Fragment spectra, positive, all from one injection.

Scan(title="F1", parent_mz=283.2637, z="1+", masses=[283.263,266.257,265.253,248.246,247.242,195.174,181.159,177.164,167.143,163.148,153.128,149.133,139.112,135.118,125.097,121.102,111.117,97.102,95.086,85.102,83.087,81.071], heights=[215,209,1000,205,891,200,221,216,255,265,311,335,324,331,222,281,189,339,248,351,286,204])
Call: The ion is C18H35O2+. RT 380 s.
Peaks:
  283.263 = C18H35O2+ (precursor)
  265.253 = C18H33O+
  247.242 = C18H31+
  195.174 = C13H23O+
  181.159 = C12H21O+
  167.143 = C11H19O+
  153.128 = C10H17O+
  149.133 = C11H17+
  139.112 = C9H15O+
  135.118 = C10H15+
  125.097 = C8H13O+
  121.102 = C9H13+
  111.117 = C8H15+
  97.102 = C7H13+
  95.086 = C7H11+
  83.087 = C6H11+
  81.071 = C6H9+

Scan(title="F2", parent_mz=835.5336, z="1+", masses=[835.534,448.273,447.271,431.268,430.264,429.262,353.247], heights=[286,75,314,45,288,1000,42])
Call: The ion is C48H76NaO10+. RT 255 s.
Peaks:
  835.534 = C48H76NaO10+ (precursor)
  429.262 = C24H38NaO5+

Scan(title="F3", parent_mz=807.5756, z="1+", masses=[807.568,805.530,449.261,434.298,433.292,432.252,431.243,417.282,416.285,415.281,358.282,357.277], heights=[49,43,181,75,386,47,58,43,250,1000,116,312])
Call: The ion is C48H80NaO8+. RT 312 s.
Peaks:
  807.568 = C48H80NaO8+ (precursor)
  417.282 = C20H42NaO7+
  415.281 = C24H40NaO4+
  357.277 = C22H38NaO2+

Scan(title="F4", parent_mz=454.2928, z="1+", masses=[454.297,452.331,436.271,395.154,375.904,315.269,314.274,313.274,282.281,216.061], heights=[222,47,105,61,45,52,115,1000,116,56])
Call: Level 3: LPE 16:0 | C21H44NO7P | [M+H]+. RT 361 s.
Peaks:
  454.297 = C21H45NO7P+ (precursor)
  313.274 = C19H37O3+
  282.281 = C18H36NO+

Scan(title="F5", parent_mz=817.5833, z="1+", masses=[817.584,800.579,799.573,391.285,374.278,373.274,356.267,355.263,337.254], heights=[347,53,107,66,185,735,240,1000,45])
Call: The ion is C48H81O10+. RT 274 s.
Peaks:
  817.584 = C48H81O10+ (precursor)
  799.573 = C48H79O9+
  391.285 = C24H39O4+
  373.274 = C24H37O3+
  355.263 = C24H35O2+
  337.254 = C24H33O+

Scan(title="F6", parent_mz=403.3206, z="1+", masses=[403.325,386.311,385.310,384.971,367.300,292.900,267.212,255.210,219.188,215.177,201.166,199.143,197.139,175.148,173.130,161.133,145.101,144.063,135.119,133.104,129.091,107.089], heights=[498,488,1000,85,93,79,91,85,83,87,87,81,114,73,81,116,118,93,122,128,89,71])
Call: The ion is C26H43O3+. RT 268 s.
Peaks:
  403.325 = C26H43O3+ (precursor)
  385.310 = C26H41O2+
  367.300 = C26H39O+
  255.210 = C19H27+
  175.148 = C13H19+
  161.133 = C12H17+
  145.101 = C11H13+
  129.091 = C7H13O2+

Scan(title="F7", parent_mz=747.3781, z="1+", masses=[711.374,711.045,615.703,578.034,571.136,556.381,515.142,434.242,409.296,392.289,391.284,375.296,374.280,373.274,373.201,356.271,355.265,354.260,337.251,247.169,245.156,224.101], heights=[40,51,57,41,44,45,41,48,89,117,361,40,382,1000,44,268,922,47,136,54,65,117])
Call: C36H59O16+; most likely C36H58O16 as [M+H]+. No structure assigned. RT 233 s.
Structure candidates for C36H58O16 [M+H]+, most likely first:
  CC(CCC(=O)O)C1CCC2C3C(O)CC4CC(OC5OC(C(=O)O)C(OC6OC(CO)C(O)C(O)C6O)C(O)C5O)CCC4(C)C3CC(O)C12C (in silico), p=9%
  CC(CCC(=O)O)C1CCC2C3C(O)CC4CC(OC5OC(C(=O)O)C(O)C(OC6OC(CO)C(O)C(O)C6O)C5O)CCC4(C)C3CC(O)C12C (in silico), p=7%
  something else, p=84%
Peaks:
  409.296 = C24H41O5+
  391.284 = C24H39O4+
  373.274 = C24H37O3+
  373.201 = C22H29O5+
  356.271 = C24H36O2+•
  355.265 = C24H35O2+
  247.169 = C16H23O2+

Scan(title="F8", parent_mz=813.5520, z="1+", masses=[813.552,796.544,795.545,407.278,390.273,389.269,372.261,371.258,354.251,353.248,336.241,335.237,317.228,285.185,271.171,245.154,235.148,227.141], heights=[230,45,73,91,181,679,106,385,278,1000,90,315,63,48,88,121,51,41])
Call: The ion is C48H77O10+. RT 254 s.
Peaks:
  813.552 = C48H77O10+ (precursor)
  795.545 = C48H75O9+
  389.269 = C24H37O4+
  371.258 = C24H35O3+
  353.248 = C24H33O2+
  335.237 = C24H31O+
  317.228 = C24H29+
  285.185 = C19H25O2+
  271.171 = C18H23O2+
  245.154 = C16H21O2+
  235.148 = C18H19+

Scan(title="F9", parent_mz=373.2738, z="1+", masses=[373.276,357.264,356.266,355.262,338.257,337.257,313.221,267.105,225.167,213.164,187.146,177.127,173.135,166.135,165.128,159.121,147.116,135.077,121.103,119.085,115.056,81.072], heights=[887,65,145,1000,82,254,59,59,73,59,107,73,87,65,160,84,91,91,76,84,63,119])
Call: The ion is C24H37O3+. Possibly formed in the source. RT 295 s.
Peaks:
  373.276 = C24H37O3+ (precursor)
  355.262 = C24H35O2+
  213.164 = C16H21+
  177.127 = C12H17O+
  165.128 = C11H17O+
  147.116 = C11H15+
  119.085 = C9H11+

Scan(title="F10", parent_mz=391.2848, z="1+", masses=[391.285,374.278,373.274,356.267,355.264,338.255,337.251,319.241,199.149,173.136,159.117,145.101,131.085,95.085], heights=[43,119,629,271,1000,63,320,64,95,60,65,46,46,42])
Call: The ion is C24H39O4+. Class: Steroids and steroid derivatives. Possibly formed in the source. RT 293 s.
Peaks:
  391.285 = C24H39O4+ (precursor)
  373.274 = C24H37O3+
  355.264 = C24H35O2+
  319.241 = C24H31+
  199.149 = C15H19+
  159.117 = C12H15+
  145.101 = C11H13+
  131.085 = C10H11+
  95.085 = C7H11+

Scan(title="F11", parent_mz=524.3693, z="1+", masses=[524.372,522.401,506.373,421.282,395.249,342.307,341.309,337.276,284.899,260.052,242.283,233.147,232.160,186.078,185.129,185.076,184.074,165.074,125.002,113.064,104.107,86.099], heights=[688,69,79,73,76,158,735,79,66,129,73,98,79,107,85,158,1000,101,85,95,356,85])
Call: Level 3: LPC 18:0 | C26H54NO7P | [M+H]+. The spectrum gives chain length, not branching or attachment site. RT 420 s.
Peaks:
  524.372 = C26H55NO7P+ (precursor)
  341.309 = C24H39N+•
  184.074 = C5H15NO4P+
  104.107 = C5H14NO+

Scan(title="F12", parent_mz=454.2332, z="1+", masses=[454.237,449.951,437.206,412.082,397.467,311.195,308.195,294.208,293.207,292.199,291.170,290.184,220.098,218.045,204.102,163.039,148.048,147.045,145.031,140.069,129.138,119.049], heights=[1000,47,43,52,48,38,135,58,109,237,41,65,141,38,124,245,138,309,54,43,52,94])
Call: C25H32N3O5+; most likely C25H31N3O5 as [M+H]+. No structure assigned. RT 157 s.
Structure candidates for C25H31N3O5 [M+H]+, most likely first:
  O=C(C=Cc1ccc(O)cc1)NCCCCNCCCNC(=O)C=Cc1ccc(O)c(O)c1 (in silico), p=5%
  NCCCNCCCCN(C(=O)C=Cc1ccc(O)cc1)C(=O)C=Cc1ccc(O)c(O)c1 (in silico), p=4%
  Coumaroyl,Caffeoyl-spermidine, O=C(C=Cc1ccc(O)c(O)c1)NCCCCNCCCNC(=O)C=Cc1ccc(O)cc1 (in silico), p=4%
  something else, p=87%
Peaks:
  454.237 = C25H32N3O5+ (precursor)
  437.206 = C25H29N2O5+
  294.208 = C17H28NO3+
  291.170 = C16H23N2O3+
  220.098 = C12H14NO3+
  218.045 = C11H8NO4+
  204.102 = C12H14NO2+
  163.039 = C9H7O3+
  147.045 = C9H7O2+
  129.138 = C7H17N2+
  119.049 = C8H7O+

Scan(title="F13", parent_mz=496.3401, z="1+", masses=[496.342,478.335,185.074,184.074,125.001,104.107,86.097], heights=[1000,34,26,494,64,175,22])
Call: Lipid: LPC 16:0 (C24H50NO7P, [M+H]+). Branching and the place of the chain on the backbone are not determined. RT 368 s.
Peaks:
  496.342 = C24H51NO7P+ (precursor)
  184.074 = C5H15NO4P+
  125.001 = C2H6O4P+
  104.107 = C5H14NO+
  86.097 = C5H12N+

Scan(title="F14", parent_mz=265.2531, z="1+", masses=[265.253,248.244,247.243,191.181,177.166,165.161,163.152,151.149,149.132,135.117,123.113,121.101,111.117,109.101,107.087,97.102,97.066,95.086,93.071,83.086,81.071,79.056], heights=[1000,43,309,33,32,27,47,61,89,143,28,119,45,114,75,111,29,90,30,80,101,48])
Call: The ion is C18H33O+. RT 380 s.
Peaks:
  265.253 = C18H33O+ (precursor)
  247.243 = C18H31+
  151.149 = C11H19+
  135.117 = C10H15+
  121.101 = C9H13+
  111.117 = C8H15+
  109.101 = C8H13+
  97.102 = C7H13+
  97.066 = C6H9O+
  95.086 = C7H11+
  93.071 = C7H9+
  83.086 = C6H11+

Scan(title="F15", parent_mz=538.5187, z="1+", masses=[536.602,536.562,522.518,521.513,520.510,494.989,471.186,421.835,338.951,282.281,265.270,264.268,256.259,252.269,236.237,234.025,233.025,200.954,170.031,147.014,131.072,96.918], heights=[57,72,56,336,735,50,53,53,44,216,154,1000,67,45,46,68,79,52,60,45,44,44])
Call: Fragments are those of a ceramide. Mass fits Cer 18:1;O2/16:0, C34H67NO3, as [M+H]+. RT 586 s.
Peaks:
  520.510 = C34H66NO2+
  264.268 = C18H34N+
  252.269 = C17H34N+
  236.237 = C16H30N+

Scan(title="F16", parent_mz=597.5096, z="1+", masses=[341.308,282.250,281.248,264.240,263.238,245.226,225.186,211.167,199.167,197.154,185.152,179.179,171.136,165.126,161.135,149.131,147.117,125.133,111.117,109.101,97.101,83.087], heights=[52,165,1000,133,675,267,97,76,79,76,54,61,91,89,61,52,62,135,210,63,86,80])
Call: The ion is C36H69O6+. Class: Fatty Acyls. RT 359 s.
Peaks:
  281.248 = C18H33O2+
  263.238 = C18H31O+
  245.226 = C18H29+
  225.186 = C14H25O2+
  197.154 = C12H21O2+
  147.117 = C11H15+
  125.133 = C9H17+
  111.117 = C8H15+
  109.101 = C8H13+
  97.101 = C7H13+

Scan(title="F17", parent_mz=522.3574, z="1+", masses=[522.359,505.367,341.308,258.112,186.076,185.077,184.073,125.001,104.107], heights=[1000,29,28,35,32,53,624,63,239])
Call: Level 3: LPC 18:1 | C26H52NO7P | [M+H]+. The chain is known only by its carbons and double bonds. RT 385 s.
Peaks:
  522.359 = C26H53NO7P+ (precursor)
  258.112 = C8H21NO6P+
  184.073 = C5H15NO4P+
  104.107 = C5H14NO+

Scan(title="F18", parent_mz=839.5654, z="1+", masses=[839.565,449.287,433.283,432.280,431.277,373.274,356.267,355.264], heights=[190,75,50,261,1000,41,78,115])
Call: The ion is C48H80NaO10+. RT 274 s.
Peaks:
  839.565 = C48H80NaO10+ (precursor)
  449.287 = C24H42NaO6+
  431.277 = C24H40NaO5+
  373.274 = C24H37O3+
  355.264 = C24H35O2+

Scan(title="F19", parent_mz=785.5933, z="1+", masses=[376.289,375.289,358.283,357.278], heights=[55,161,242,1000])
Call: The ion is C48H81O8+. RT 313 s.
Peaks:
  375.289 = C24H39O3+
  357.278 = C24H37O2+

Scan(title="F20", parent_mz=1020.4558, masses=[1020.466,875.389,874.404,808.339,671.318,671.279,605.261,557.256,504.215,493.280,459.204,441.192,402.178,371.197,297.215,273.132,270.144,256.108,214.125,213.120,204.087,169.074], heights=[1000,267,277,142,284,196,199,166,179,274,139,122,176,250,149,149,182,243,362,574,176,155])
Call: No confident match or formula. RT 148 s.

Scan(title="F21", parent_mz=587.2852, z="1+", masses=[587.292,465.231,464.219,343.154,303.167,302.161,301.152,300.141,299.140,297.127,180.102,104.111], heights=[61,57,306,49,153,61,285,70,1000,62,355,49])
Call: C33H39N4O6+; most likely C33H38N4O6 as [M+H]+. No structure assigned. RT 367 s.
Structure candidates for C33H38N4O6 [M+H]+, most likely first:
  C=CC1=C(C)C(=Cc2[nH]c(Cc3[nH]c(CC4NC(=O)C(C)=C4C=C)c(C)c3CCC(=O)O)c(CCC(=O)O)c2C)NC1=O, p=30%
  something else, p=70%
Peaks:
  587.292 = C33H39N4O6+ (precursor)
  464.219 = C26H30N3O5+
  303.167 = C12H23N4O5+
  302.161 = C14H24NO6+
  299.140 = C17H19N2O3+
  180.102 = C10H14NO2+

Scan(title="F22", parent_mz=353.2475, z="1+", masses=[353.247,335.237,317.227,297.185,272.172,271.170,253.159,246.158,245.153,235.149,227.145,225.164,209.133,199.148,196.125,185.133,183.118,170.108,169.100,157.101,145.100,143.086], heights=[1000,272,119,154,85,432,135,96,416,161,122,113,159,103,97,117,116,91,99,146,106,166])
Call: The ion is C24H33O2+. Possibly formed in the source. RT 254 s.
Peaks:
  353.247 = C24H33O2+ (precursor)
  335.237 = C24H31O+
  317.227 = C24H29+
  297.185 = C20H25O2+
  271.170 = C18H23O2+
  253.159 = C18H21O+
  245.153 = C16H21O2+
  235.149 = C18H19+
  225.164 = C17H21+
  209.133 = C16H17+
  199.148 = C15H19+
  196.125 = C15H16+•
  185.133 = C14H17+
  157.101 = C12H13+
  143.086 = C11H11+

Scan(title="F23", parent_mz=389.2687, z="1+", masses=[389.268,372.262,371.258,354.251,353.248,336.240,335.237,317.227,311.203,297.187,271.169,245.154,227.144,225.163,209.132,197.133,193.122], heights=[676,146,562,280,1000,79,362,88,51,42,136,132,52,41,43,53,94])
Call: The ion is C24H37O4+. Class: Steroids and steroid derivatives. RT 255 s.
Peaks:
  389.268 = C24H37O4+ (precursor)
  371.258 = C24H35O3+
  353.248 = C24H33O2+
  335.237 = C24H31O+
  317.227 = C24H29+
  271.169 = C18H23O2+
  245.154 = C16H21O2+
  227.144 = C16H19O+
  209.132 = C16H17+
  197.133 = C15H17+
  193.122 = C12H17O2+

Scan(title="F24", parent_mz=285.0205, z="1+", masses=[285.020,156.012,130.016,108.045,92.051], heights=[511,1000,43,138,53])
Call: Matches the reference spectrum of Sulfachloropyridazine. Formula C10H9ClN4O2S, ion [M+H]+, structure Nc1ccc(S(=O)(=O)Nc2ccc(Cl)nn2)cc1. Ambiguous: Sulfaclozine (Nc1ccc(S(=O)(=O)Nc2cncc(Cl)n2)cc1) fits too. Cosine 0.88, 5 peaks. RT 153 s.
Peaks:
  285.020 = C10H10ClN4O2S+ (precursor)
  156.012 = C6H6NO2S+
  130.016 = C4H5ClN3+
  108.045 = C6H6NO+

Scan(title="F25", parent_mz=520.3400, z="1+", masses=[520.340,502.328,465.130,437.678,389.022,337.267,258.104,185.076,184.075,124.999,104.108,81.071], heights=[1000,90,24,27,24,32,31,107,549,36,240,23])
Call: Level 3: LPC 18:2 | C26H50NO7P | [M+H]+. Double-bond position and branching are not determined. RT 351 s.
Peaks:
  520.340 = C26H51NO7P+ (precursor)
  502.328 = C26H49NO6P+
  104.108 = C5H14NO+
  81.071 = C6H9+

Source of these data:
Sample origin: Homo sapiens
MS platform: impact
Preparation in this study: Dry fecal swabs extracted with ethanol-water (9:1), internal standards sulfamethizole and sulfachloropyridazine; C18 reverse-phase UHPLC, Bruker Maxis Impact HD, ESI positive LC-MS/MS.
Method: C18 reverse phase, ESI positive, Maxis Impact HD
Extract: ethanol-water (9:1)
Clinical group: healthy
Material: feces
Time: day 2
Study: Malawi Legume Study
Tags: Stool, metabolomics
MassIVE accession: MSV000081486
